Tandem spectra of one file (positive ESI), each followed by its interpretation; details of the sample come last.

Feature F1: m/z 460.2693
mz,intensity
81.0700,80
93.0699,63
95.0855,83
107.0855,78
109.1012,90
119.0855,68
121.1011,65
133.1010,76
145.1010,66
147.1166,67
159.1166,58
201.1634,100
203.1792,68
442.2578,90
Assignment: Peaks explained: 442.2578 C26H36NO5+, 201.1634 C15H21+, 109.1012 C8H13+, 95.0855 C7H11+. Composition C26H38NO6+; not identified further. Retention time: 650 s.

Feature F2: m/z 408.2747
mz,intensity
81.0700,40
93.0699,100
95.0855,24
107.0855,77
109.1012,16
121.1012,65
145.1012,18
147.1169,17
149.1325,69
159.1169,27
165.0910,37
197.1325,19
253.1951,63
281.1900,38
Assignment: Peaks explained: 107.0855 C8H11+, 93.0699 C7H9+. Likely formula C23H34O5 ([M+NH4]+, ion C23H38NO5+). Retention time: 637 s.

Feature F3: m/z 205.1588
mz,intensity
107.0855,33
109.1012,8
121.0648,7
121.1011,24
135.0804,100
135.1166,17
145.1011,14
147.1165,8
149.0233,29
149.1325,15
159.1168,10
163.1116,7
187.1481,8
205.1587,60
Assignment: Fragments: 135.1166 C10H15+, 135.0804 C9H11O+, 107.0855 C8H11+. Composition C14H21O+; not identified further. Retention time: 630 s.

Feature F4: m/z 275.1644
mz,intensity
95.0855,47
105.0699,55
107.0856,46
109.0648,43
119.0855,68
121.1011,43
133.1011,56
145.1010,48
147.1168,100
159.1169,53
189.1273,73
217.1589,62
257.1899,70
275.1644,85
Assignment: Fragments: 217.1589 C15H21O+, 189.1273 C13H17O+, 147.1168 C11H15+, 119.0855 C9H11+. Composition C17H23O3+; not identified further. Retention time: 610 s.

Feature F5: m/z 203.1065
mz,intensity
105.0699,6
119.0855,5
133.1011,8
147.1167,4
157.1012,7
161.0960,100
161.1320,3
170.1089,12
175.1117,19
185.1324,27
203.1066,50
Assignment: Composition C13H15O2+; not identified further. Retention time: 623 s.

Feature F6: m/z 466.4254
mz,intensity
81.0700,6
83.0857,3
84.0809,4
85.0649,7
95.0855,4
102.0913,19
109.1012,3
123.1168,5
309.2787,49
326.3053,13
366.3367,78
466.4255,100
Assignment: Fragments: 366.3367 C23H44NO2+, 309.2787 C20H37O2+. Composition C29H56NO3+; not identified further. Class: Fatty Acyls. Retention time: 644 s.

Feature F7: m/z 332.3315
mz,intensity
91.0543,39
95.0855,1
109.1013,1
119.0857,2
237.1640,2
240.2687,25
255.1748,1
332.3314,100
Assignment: Composition C23H42N+; not identified further. Class: Benzene and substituted derivatives. Retention time: 635 s.

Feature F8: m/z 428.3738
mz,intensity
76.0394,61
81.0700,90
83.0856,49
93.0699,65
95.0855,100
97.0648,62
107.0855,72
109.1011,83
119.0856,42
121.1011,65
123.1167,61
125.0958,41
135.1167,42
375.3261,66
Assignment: Main product ions: 95.0855 C7H11+, 81.0700 C6H9+. Best ion formula, uncertain: C25H50NO4+. Retention time: 649 s.

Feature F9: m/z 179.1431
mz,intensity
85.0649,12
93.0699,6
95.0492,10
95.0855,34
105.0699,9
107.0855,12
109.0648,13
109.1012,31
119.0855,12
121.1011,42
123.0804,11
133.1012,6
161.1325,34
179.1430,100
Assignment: Level 3: related to the [M+H-2H2O]+ ion of 10-Hydroxydecanoic acid, O=C(O)CCCCCCCCCO, with +C2H2 (+26.0157 Da). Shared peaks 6, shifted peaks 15. Ion formula C12H19O+. Likely change: C2H2 more (two carbons and a double bond). The link is tentative. Retention time: 601 s.

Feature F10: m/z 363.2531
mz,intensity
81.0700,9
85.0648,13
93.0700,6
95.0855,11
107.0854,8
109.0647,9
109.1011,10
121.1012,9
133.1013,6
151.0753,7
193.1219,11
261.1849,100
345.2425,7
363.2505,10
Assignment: Assigned ions: 261.1849 C17H25O2+, 85.0648 C5H9O+. Composition C22H35O4+; not identified further. Retention time: 647 s.

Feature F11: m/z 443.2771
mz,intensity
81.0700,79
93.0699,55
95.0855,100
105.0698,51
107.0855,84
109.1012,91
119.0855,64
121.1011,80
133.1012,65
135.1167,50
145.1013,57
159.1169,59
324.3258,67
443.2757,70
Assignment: Fragments: 109.1012 C8H13+, 95.0855 C7H11+. Formula C25H40O5 ([M+Na]+), rings plus double bonds: 6. No structure assigned. Retention time: 627 s.

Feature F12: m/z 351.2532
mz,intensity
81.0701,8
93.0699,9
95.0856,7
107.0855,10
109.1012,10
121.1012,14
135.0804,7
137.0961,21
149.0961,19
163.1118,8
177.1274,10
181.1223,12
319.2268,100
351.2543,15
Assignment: Peaks explained: 319.2268 C20H31O3+, 181.1223 C11H17O2+, 149.0961 C10H13O+, 137.0961 C9H13O+. Likely formula C21H34O4 ([M+H]+, ion C21H35O4+). Retention time: 637 s.

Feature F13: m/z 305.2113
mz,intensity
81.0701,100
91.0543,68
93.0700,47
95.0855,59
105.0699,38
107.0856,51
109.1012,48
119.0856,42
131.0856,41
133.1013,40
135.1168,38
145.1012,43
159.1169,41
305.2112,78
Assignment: Assigned ions: 107.0856 C8H11+, 95.0855 C7H11+, 91.0543 C7H7+, 81.0701 C6H9+. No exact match. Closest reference: FA 18:4;O ([M+H-H2O]+ 275.2006), shifted by +30.0106 (+CH2O). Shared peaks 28, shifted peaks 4. Ion formula C19H29O3+. Treat the relationship as a lead only. Retention time: 610 s.

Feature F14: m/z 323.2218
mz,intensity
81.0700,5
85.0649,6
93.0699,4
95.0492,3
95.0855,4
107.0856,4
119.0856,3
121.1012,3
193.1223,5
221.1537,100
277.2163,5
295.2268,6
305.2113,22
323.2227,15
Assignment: Fragments: 305.2113 C19H29O3+, 295.2268 C18H31O3+, 277.2163 C18H29O2+, 221.1537 C14H21O2+, 193.1223 C12H17O2+, 85.0649 C5H9O+. Composition C19H31O4+; not identified further. Retention time: 621 s.

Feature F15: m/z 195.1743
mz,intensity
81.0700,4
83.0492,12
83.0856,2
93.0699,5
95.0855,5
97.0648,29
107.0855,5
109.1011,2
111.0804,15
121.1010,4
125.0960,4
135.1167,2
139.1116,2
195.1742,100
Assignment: Fragment formulas: 111.0804 C7H11O+, 107.0855 C8H11+, 97.0648 C6H9O+, 95.0855 C7H11+, 93.0699 C7H9+, 83.0492 C5H7O+. Composition C13H23O+; not identified further. Retention time: 625 s.

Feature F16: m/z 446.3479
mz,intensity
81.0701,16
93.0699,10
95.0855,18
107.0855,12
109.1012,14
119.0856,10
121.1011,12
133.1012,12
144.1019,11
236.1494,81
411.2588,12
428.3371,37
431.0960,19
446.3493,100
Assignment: Fragment formulas: 428.3371 C24H46NO5+, 236.1494 C10H22NO5+, 109.1012 C8H13+, 107.0855 C8H11+, 95.0855 C7H11+, 81.0701 C6H9+. Level 3: LDGTS 14:0 | C24H47NO6 | [M+H]+. Retention time: 603 s.

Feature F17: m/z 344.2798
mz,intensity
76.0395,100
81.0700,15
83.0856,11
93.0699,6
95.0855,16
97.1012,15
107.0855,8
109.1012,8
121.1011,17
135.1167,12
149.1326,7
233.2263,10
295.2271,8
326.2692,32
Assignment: Fragments: 326.2692 C19H36NO3+, 76.0395 C2H6NO2+. Composition C19H38NO4+; not identified further. Class: Carboxylic acids and derivatives. Retention time: 639 s.

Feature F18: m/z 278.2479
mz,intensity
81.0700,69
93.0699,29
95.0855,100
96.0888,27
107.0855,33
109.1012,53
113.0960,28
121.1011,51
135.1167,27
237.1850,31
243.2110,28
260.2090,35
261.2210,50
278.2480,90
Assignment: Composition C18H32NO+; not identified further. Retention time: 633 s.

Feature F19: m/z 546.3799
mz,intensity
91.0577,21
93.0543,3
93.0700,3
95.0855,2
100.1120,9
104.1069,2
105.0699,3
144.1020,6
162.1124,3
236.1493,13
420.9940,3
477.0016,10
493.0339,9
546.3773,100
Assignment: Main product ions: 236.1493 C10H22NO5+, 144.1020 C7H14NO2+, 100.1120 C6H14N+. Lipid: LDGTS 22:6 (C32H51NO6, [M+H]+). Retention time: 604 s.

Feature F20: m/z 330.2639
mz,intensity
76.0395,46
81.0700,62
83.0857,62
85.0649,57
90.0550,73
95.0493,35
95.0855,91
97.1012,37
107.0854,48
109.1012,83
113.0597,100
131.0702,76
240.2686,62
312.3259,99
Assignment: Peaks explained: 131.0702 C6H11O3+, 113.0597 C6H9O2+, 109.1012 C8H13+, 95.0855 C7H11+, 90.0550 C3H8NO2+, 81.0700 C6H9+. Composition C18H36NO4+; not identified further. Retention time: 629 s.

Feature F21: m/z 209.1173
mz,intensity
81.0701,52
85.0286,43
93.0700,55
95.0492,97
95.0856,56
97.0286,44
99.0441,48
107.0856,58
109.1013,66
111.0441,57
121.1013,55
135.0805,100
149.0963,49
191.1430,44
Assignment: Peaks explained: 135.0805 C9H11O+, 111.0441 C6H7O2+, 109.1013 C8H13+, 107.0856 C8H11+, 95.0856 C7H11+, 95.0492 C6H7O+. Composition C12H17O3+; not identified further. Retention time: 608 s.

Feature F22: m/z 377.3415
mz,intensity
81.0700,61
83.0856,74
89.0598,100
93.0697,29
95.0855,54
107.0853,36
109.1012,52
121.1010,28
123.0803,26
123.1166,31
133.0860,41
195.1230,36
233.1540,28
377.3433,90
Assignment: Main product ions: 83.0856 C6H11+, 81.0700 C6H9+. Composition C25H45O2+; not identified further. Retention time: 661 s.

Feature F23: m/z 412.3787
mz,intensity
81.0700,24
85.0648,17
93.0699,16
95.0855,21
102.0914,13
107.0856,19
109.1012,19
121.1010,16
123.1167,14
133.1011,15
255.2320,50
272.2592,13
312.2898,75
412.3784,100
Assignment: Assigned ions: 312.2898 C19H38NO2+, 255.2320 C16H31O2+, 109.1012 C8H13+, 107.0856 C8H11+, 95.0855 C7H11+, 81.0700 C6H9+. Best ion formula, uncertain: C25H50NO3+. Retention time: 614 s.

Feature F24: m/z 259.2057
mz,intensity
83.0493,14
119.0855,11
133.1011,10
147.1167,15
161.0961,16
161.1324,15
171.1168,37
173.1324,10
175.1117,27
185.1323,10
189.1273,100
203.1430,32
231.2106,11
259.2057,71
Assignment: Main product ions: 203.1430 C14H19O+, 189.1273 C13H17O+, 175.1117 C12H15O+, 171.1168 C13H15+. Composition C18H27O+; not identified further. Retention time: 662 s.

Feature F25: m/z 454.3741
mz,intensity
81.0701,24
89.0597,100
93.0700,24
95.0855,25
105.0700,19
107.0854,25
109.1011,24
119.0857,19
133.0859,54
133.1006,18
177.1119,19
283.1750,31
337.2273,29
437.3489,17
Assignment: Peaks explained: 283.1750 C12H27O7+, 107.0854 C8H11+, 95.0855 C7H11+, 93.0700 C7H9+, 89.0597 C4H9O2+, 81.0701 C6H9+. Likely formula C23H48O7 ([M+NH4]+, ion C23H52NO7+). Class: Organooxygen compounds. Retention time: 640 s.
Candidates for C23H48O7 [M+NH4]+, with the chance of each: CCCCCCCCCCCOCCOCCOCCOCCOCCOCCO, p=0.29; something else, p=0.71

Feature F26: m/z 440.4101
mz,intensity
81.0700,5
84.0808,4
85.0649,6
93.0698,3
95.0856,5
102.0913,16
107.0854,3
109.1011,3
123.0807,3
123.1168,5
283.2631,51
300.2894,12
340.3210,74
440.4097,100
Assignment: Fragment formulas: 340.3210 C21H42NO2+, 300.2894 C18H38NO2+, 283.2631 C18H35O2+, 102.0913 C5H12NO+. Likely formula C27H53NO3 ([M+H]+, ion C27H54NO3+). Retention time: 640 s.
Candidates for C27H53NO3 [M+H]+, with the chance of each: CCCCCCCCCCCCCCCC(=O)OCCN1C(C)(C)CC(O)CC1(C)C (in silico), p=0.20; something else, p=0.80

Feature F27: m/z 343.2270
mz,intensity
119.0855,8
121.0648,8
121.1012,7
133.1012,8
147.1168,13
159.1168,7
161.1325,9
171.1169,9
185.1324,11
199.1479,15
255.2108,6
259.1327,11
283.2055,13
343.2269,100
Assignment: Composition C22H31O3+; not identified further. Retention time: 651 s.

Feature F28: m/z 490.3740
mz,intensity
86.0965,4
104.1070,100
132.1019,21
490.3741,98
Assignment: Fragment formulas: 132.1019 C6H14NO2+, 104.1070 C5H14NO+. Composition C26H52NO7+; not identified further. Retention time: 620 s.

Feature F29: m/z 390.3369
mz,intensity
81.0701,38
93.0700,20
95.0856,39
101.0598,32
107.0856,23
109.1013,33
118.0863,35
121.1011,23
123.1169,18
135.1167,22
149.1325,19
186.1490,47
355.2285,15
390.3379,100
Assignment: Main product ions: 186.1490 C10H20NO2+, 118.0863 C5H12NO2+, 109.1013 C8H13+, 101.0598 C5H9O2+, 95.0856 C7H11+, 81.0701 C6H9+. Likely formula C25H43NO2 ([M+H]+, ion C25H44NO2+). Retention time: 603 s.

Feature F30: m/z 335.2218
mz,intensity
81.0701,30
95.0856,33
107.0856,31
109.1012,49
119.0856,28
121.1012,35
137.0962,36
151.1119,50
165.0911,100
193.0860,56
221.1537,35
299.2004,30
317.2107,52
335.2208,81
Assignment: Peaks explained: 317.2107 C20H29O3+, 193.0860 C11H13O3+, 165.0911 C10H13O2+. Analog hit: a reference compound | CC1=C(CCC(C)CC(=O)O)C2(C)CCCC(C)(C)C2C(=O)C1 | [M+H]+ | delta +13.9793 | +O -H2. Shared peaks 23, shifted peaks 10. Formula C20H30O4, [M+H]+. The formula is firmer than the structure. Retention time: 602 s.

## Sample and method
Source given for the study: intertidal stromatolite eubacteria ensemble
MS platform: Q Exactive
Study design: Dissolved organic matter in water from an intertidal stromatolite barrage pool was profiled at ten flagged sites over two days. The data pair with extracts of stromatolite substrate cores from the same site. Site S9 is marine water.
Site: S6
Material: pool water (dissolved organic matter)
Setting: stromatolite barrage pool
Extract: methanol (100%)
Method: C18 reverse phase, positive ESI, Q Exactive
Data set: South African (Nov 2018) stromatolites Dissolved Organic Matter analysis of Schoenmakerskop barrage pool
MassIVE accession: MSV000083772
